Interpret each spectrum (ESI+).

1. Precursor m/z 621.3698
87.044 13 C4H7O2+
89.060 100 C4H9O2+
90.064 2
101.061 12
107.071 3
133.086 69 C6H13O3+
134.090 3
145.088 10
177.112 20 C8H17O4+
180.960 2
189.115 2
195.125 3
221.141 3
239.150 3
321.136 11
322.138 11
323.137 5
447.359 2
Result: The ion is C27H57O15+. This ion alone may not settle the call. Elutes at 182 s.

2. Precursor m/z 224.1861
81.070 53 C6H9+
83.086 24 C6H11+
93.070 21 C7H9+
95.086 69 C7H11+
97.101 20 C7H13+
109.101 45 C8H13+
113.965 13
117.091 24 C6H13O2+
119.087 12
123.117 22
131.107 100 C7H15O2+ loss of C3H11NO2
155.975 26
159.971 17
162.010 12
165.055 20
177.956 19
200.975 19
207.162 36
Result: Ion C10H26NO4+, likely [M+NH4]+ of C10H22O4; structure open. Elutes at 183 s.

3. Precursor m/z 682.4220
87.044 14 C4H7O2+
89.060 100 C4H9O2+
90.063 5
99.045 3
101.060 9
107.071 3
131.072 4
133.086 81 C6H13O3+
134.089 5
145.086 10
177.112 24 C8H17O4+
178.118 3
189.112 4
195.125 4
221.141 4
239.149 4
447.354 3
665.400 5
Result: Level 3: related to the [M+NH4]+ ion of HO-PEG14-OH, OCCOCCOCCOCCOCCOCCOCCOCCOCCOCCOCCOCCOCCOCCO, with +CH2O (+30.0106 Da). That gives C29H60O16 ([M+NH4]+). The scaffold is a hypothesis. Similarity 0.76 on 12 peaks. Elutes at 183 s.

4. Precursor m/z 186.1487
81.070 100 C6H9+
83.086 10 C6H11+
85.065 30 C5H9O+
88.022 12
91.054 9 C7H7+ loss of C3H13NO2
93.070 6 C7H9+ loss of C3H11NO2
95.086 9 C7H11+ loss of C3H9NO2
105.070 6 C8H9+ loss of C2H11NO2
107.085 10 C8H11+ loss of C2H9NO2
109.101 13 C8H13+ loss of C2H7NO2
123.117 41
123.945 7
133.101 29 C10H13+ loss of 2 H2O + NH3
151.112 17 C10H15O+ loss of H2O + NH3
163.940 9
169.122 10 C10H17O2+ loss of NH3
181.951 7
186.149 7 precursor
Result: The ion is C10H20NO2+. Elutes at 194 s.

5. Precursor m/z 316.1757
81.070 14 C6H9+
83.049 13 C5H7O+
85.028 11 C4H5O2+
95.086 13 C7H11+
102.091 13
107.086 26 C8H11+
111.044 19 C6H7O2+
119.086 11 C9H11+
123.117 18
129.055 52 C6H9O3+
135.080 100 C9H11O+
136.084 15
147.031 11
147.065 34 C6H11O4+
156.036 9
165.076 49 C6H13O5+
184.049 41
202.107 19 C9H16NO4+
Result: Ion C15H26NO6+, likely [M+NH4]+ of C15H22O6; structure open. Elutes at 200 s.

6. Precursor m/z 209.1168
81.070 9 C6H9+
83.086 7 C6H11+
84.960 39
95.086 10 C7H11+
102.970 11
107.086 66 C8H11+
109.101 7 C8H13+
119.086 7 C9H11+ loss of C3H6O3
120.981 6
121.101 8
135.080 100 C9H11O+ loss of C3H6O2
135.118 6
136.084 11
143.997 12
149.060 11 C9H9O2+ loss of C3H8O
183.081 9
191.180 8
192.102 8
Result: The ion is C12H17O3+. Elutes at 229 s.

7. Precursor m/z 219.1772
81.070 11 C6H9+
90.977 33
95.086 10 C7H11+
107.086 9 C8H11+
109.101 72 C8H13+
110.106 7
119.086 23 C9H11+
121.101 11
127.112 14 C8H15O+ loss of C7H8
135.118 10
145.124 5
149.134 5
161.060 10
161.098 5
172.953 12
190.965 6
203.143 19 C14H19O+ loss of CH4
219.175 100 precursor
Result: The ion is C15H23O+. Elutes at 230 s.

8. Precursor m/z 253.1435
81.070 9 C6H9+
83.049 8 C5H7O+
83.086 7 C6H11+
95.086 11 C7H11+
97.101 5 C7H13+
101.060 8 C5H9O2+
107.086 47 C8H11+
108.089 5
109.101 6 C8H13+
119.071 7 C5H11O3+
119.086 36 C9H11+
120.089 4
121.101 4
123.117 4
135.080 100 C9H11O+
135.116 4
136.084 12
217.195 4
Result: Ion C14H21O4+, likely [M+H]+ of C14H20O4; structure open. Elutes at 235 s.
Structure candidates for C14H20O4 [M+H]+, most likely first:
  Cc1ccc(C2OCC(CO)(CO)CO2)cc1C 26%
  none of these 74%

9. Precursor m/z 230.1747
81.070 10 C6H9+
83.086 9 C6H11+
93.070 7 C7H9+
95.087 7
107.087 6
109.101 8 C8H13+
119.087 5
121.103 9
137.096 8 C9H13O+ loss of C3H11NO2
149.133 23 C11H17+ loss of CH7NO3
159.120 5
166.159 23 C11H20N+ loss of CH2O2 + H2O
167.143 9 C11H19O+ loss of CH5NO2
177.130 8
184.172 7
195.138 23 C12H19O2+ loss of H2O + NH3
212.165 100 C12H22NO2+ loss of H2O
213.171 17
Result: Ion C12H24NO3+, likely [M+H]+ of C12H23NO3; structure open. Elutes at 236 s.
Structure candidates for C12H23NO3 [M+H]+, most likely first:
  12-amino-12-oxododecanoic acid, NC(=O)CCCCCCCCCCC(=O)O (in silico) 21%
  none of these 79%

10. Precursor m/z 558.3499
80.055 9
87.040 2
87.045 11 C4H7O2+
89.060 53 C4H9O2+
97.102 3
102.069 9
125.097 4
133.086 33 C6H13O3+
153.093 2
177.114 4
197.119 2
215.128 100 C11H19O4+
216.135 10
259.154 15 C13H23O5+
279.864 2
303.185 7
447.352 2
523.321 9
Result: Ion C25H52NO12+, likely [M+NH4]+ of C25H48O12; structure open. Elutes at 238 s.
Structure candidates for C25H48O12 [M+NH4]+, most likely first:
  O=C(O)CCCCCCCC(=O)OCCOCCOCCOCCOCCOCCOCCOCCO (in silico) 13%
  O=C(CCCCCCCC(=O)OCCOCCOCCOCCO)OCCOCCOCCOCCO (in silico) 9%
  none of these 78%

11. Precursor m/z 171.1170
83.086 6 C6H11+ loss of C7H4
88.953 7
89.071 31
95.085 3
109.101 9
111.044 8
122.019 11
125.961 3
128.062 4
129.070 100 C10H9+ loss of C3H6
130.073 13
130.966 5
132.004 3
143.086 27 C11H11+ loss of C2H4
144.089 4
148.977 14
150.014 21
171.117 16 precursor
Result: The ion is C13H15+. Elutes at 241 s.

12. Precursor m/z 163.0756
80.945 2
91.054 2
95.049 2
100.024 2
105.034 100 C7H5O+ loss of C3H6O
106.037 9
107.049 2
107.085 1
116.966 8
117.070 9 C9H9+ loss of CH2O2
118.073 1
123.038 2
135.080 1
139.982 15
140.983 1
145.065 15 C10H9O+ loss of H2O
146.068 2
163.075 32 precursor
Result: The ion is C10H11O2+. Elutes at 244 s.
Structure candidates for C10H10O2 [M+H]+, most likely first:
  Allyl benzoate, C=CCOC(=O)c1ccccc1 29%
  Benzoylacetone, CC(=O)CC(=O)c1ccccc1 17%
  none of these 54%

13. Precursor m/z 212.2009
81.070 20 C6H9+
83.086 9 C6H11+
85.065 7 C5H9O+
88.076 10 C4H10NO+
93.070 5 C7H9+
95.086 43 C7H11+
97.065 7 C6H9O+
99.080 4 C6H11O+
107.086 5 C8H11+
109.101 9 C8H13+
119.085 8
133.101 6
135.117 9
137.133 5 C10H17+ loss of C3H9NO
155.143 8 C10H19O+ loss of C3H7N
161.133 17
179.143 9
212.201 100 precursor
Result: The ion is C13H26NO+. Elutes at 247 s.

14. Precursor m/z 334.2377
81.070 1
102.092 1
116.071 25 C5H10NO2+
117.074 2
123.117 2
143.096 1
193.141 1
202.107 3
203.143 3
219.174 100 C15H23O+
220.178 19
334.237 1 precursor
Result: Ion C20H32NO3+, likely [M+H]+ of C20H31NO3; structure open. Likely class: Carboxylic acids and derivatives. Elutes at 250 s.
Structure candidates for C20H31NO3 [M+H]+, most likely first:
  CC(C)(C)c1cc(CN2CCCC2C(=O)O)cc(C(C)(C)C)c1O (in silico) 22%
  none of these 78%

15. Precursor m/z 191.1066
91.054 30 C7H7+
105.070 10 C8H9+ loss of C4H6O2
116.966 7
117.070 6 C9H9+ loss of C3H6O2
119.049 58 C8H7O+ loss of C4H8O
119.086 5 C9H11+ loss of C3H4O2
128.021 5
131.086 100 C10H11+ loss of C2H4O2
132.089 13
133.065 15 C9H9O+ loss of C3H6O
135.116 5
139.982 8
145.101 15 C11H13+ loss of CH2O2
155.085 5 C12H11+ loss of 2 H2O
167.977 14
173.096 27 C12H13O+ loss of H2O
174.100 5
191.106 5 precursor
Result: The ion is C12H15O2+. Elutes at 255 s.

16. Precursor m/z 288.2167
81.070 18 C6H9+
90.977 19
97.101 13 C7H13+
102.091 9 C5H12NO+
123.117 23
125.096 17 C8H13O+
143.096 14
145.049 10 C6H9O4+
189.112 13 C9H17O4+ loss of C6H13N
196.133 59
197.140 8
202.107 21 C9H16NO4+ loss of C6H14
214.144 100 C11H20NO3+ loss of C4H10O
215.131 33
215.150 15
271.190 48 C15H27O4+ loss of NH3
272.193 10
288.216 62 precursor
Result: The ion is C15H30NO4+. Elutes at 259 s.

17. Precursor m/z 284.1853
81.070 83 C6H9+
83.086 54 C6H11+
85.101 38 C6H13+
93.071 34 C7H9+
95.085 100 C7H11+
97.065 18 C6H9O+
97.101 62 C7H13+
107.086 38 C8H11+
109.101 54 C8H13+
111.082 22
111.118 27
121.101 56
123.117 36
125.097 21
135.117 38
149.133 36 C11H17+
163.078 25
249.189 29
Result: The ion is C15H26NO4+. Elutes at 259 s.

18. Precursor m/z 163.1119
91.054 3
95.049 3
100.024 4
105.034 78 C7H5O+ loss of C4H10
106.037 8
107.049 100 C7H7O+ loss of C4H8
107.085 4 C8H11+ loss of C3H4O
108.052 8
116.966 12
117.070 4
118.035 2
121.101 3
135.080 57 C9H11O+ loss of C2H4
136.084 6
139.982 23
140.982 2
145.065 5
163.112 36 precursor
Result: The ion is C11H15O+. Elutes at 262 s.
Structure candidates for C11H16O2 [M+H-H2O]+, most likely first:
  1-(4-ethoxyphenyl)propan-1-ol, CCOc1ccc(C(O)CC)cc1 17%
  none of these 83%

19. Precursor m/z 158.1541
90.948 2
95.086 3 C7H11+ loss of C2H9NO
100.076 2 C5H10NO+ loss of C4H10
102.091 35 C5H12NO+ loss of C4H8
103.095 2
106.992 2
112.076 7
112.112 2 C7H14N+ loss of C2H6O
113.964 2
116.070 2
125.002 6
125.961 2
128.951 7
131.086 5
135.947 3
146.961 6
153.956 4
158.154 100 precursor
Result: Ion C9H20NO+, likely [M+H]+ of C9H19NO; structure open. Elutes at 274 s.

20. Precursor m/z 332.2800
79.055 9 C6H7+
81.071 27 C6H9+
83.086 16 C6H11+
85.102 12 C6H13+
93.070 10 C7H9+
95.086 36 C7H11+
109.102 20
121.102 8
123.118 19
219.175 50 C15H23O+
228.234 9
260.240 8
278.252 17
296.263 26
314.268 100 C18H36NO3+ loss of H2O
315.273 32
316.288 17
332.283 18 precursor
Result: The ion is C18H38NO4+. Elutes at 275 s.

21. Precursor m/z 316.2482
81.070 6 C6H9+
85.028 100 C4H5O2+
86.032 5
95.086 4 C7H11+
102.091 3
109.101 2
123.117 5
143.094 3
144.102 3
145.050 2
149.096 2
155.143 4 C10H19O+
197.190 4
202.107 5 C9H16NO4+
212.201 2
257.174 10 C14H25O4+ loss of C3H9N
258.177 2
316.248 48 precursor
Result: Level 3: CAR 10:0 | C17H33NO4 | [M+H]+. Elutes at 278 s.

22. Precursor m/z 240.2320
81.070 7 C6H9+
83.086 6 C6H11+
85.101 4 C6H13+
93.070 3 C7H9+
95.086 14 C7H11+
97.101 4 C7H13+
107.086 3 C8H11+
109.101 7 C8H13+
121.101 4
123.117 3
135.117 4
142.159 5 C9H20N+ loss of C6H10O
183.174 5 C12H23O+ loss of C3H7N
186.222 3 C12H28N+ loss of C3H2O
189.096 5
198.101 6
223.170 3
240.232 100 precursor
Result: The ion is C15H30NO+. Elutes at 280 s.

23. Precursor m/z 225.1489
81.070 14 C6H9+
83.086 10 C6H11+
84.960 6
85.102 4 C6H13+
90.977 8
93.070 7 C7H9+
95.086 21 C7H11+
97.101 7 C7H13+
107.086 8 C8H11+
109.101 13 C8H13+
121.101 9
123.117 5
135.117 6
162.008 11
163.150 4
180.177 4
191.182 4
225.149 100 precursor
Result: The ion is C13H21O3+. Elutes at 281 s.

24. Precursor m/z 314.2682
79.054 5 C6H7+
81.070 13 C6H9+
83.086 7 C6H11+
85.028 13 C4H5O2+
93.070 6 C7H9+
95.086 14 C7H11+
97.101 6 C7H13+
109.101 7 C8H13+
121.101 9
123.117 6
212.201 9 C13H26NO+
248.237 18 C17H30N+ loss of CH6O3
258.222 8
260.237 6 C18H30N+ loss of 3 H2O
276.232 12
278.247 100 C18H32NO+ loss of 2 H2O
279.251 26
296.258 8 C18H34NO2+ loss of H2O
Result: Ion C18H36NO3+, likely [M+H]+ of C18H35NO3; structure open. Elutes at 283 s.

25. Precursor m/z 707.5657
126.053 21 C4H9NNaO2+
240.232 10 C15H30NO+
241.236 2
262.214 21
263.217 4
299.305 2
307.271 24
308.275 5
365.278 100
366.281 23
367.284 1
707.567 1 precursor
Result: The ion is C38H76N4NaO6+. Likely class: Carboxylic acids and derivatives. Elutes at 284 s.

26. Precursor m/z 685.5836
240.232 100 C15H30NO+
241.235 18
242.238 1
343.296 16 C19H39N2O3+
344.299 4
Result: The ion is C38H77N4O6+. Elutes at 284 s.
Structure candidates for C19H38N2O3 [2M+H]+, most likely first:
  Lauramidopropyl betaine, CCCCCCCCCCCC(=O)NCCC[N+](C)(C)CC(=O)[O-] 30%
  none of these 70%

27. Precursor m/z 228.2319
81.070 27 C6H9+
83.086 24 C6H11+
93.070 12 C7H9+
95.086 51 C7H11+
97.101 18 C7H13+
98.096 11 C6H12N+
107.086 9 C8H11+
109.101 35 C8H13+
111.080 8 C7H11O+
119.085 9
121.101 8
123.117 9
133.101 11
135.117 8
147.117 8
175.148 28
193.159 11
228.232 100 precursor
Result: Ion C14H30NO+, likely [M+H]+ of C14H29NO; structure open. Elutes at 286 s.
Structure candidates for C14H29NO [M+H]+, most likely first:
  2-aminotetradec-3-en-1-ol, CCCCCCCCCCC=CC(N)CO 27%
  none of these 73%

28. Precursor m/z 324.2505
81.071 5 C6H9+
83.087 3 C6H11+
85.102 1 C6H13+
95.086 4 C7H11+
97.102 3 C7H13+
102.093 2
109.102 3
111.081 1 C7H11O+
121.102 2
123.117 4
135.118 1
143.096 2
149.133 1 C11H17+
193.141 1
202.108 3
253.143 1
265.256 1
324.251 100 precursor
Result: Ion C17H35NNaO3+, likely [M+Na]+ of C17H35NO3; structure open. This ion alone may not settle the call. Elutes at 287 s.

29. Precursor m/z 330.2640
81.070 7 C6H9+
83.086 5 C6H11+
85.029 100 C4H5O2+
85.101 8 C6H13+
86.032 4
90.055 4
95.086 10 C7H11+
97.101 3
98.984 2
109.101 6 C8H13+
121.101 3
135.117 3
144.102 3
271.190 13 C15H27O4+ loss of C3H9N
296.257 4
313.273 7
314.268 13
330.264 51 precursor
Result: Fragments are those of a acylcarnitine. Mass fits CAR 11:0, C18H35NO4, as [M+H]+. Elutes at 289 s.

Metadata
The study covers: Homo sapiens, Propionibacterium acnes
MS platform: Q Exactive
Preparation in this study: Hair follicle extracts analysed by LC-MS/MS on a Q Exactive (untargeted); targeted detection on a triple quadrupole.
Project: hair follicles propimycin detection
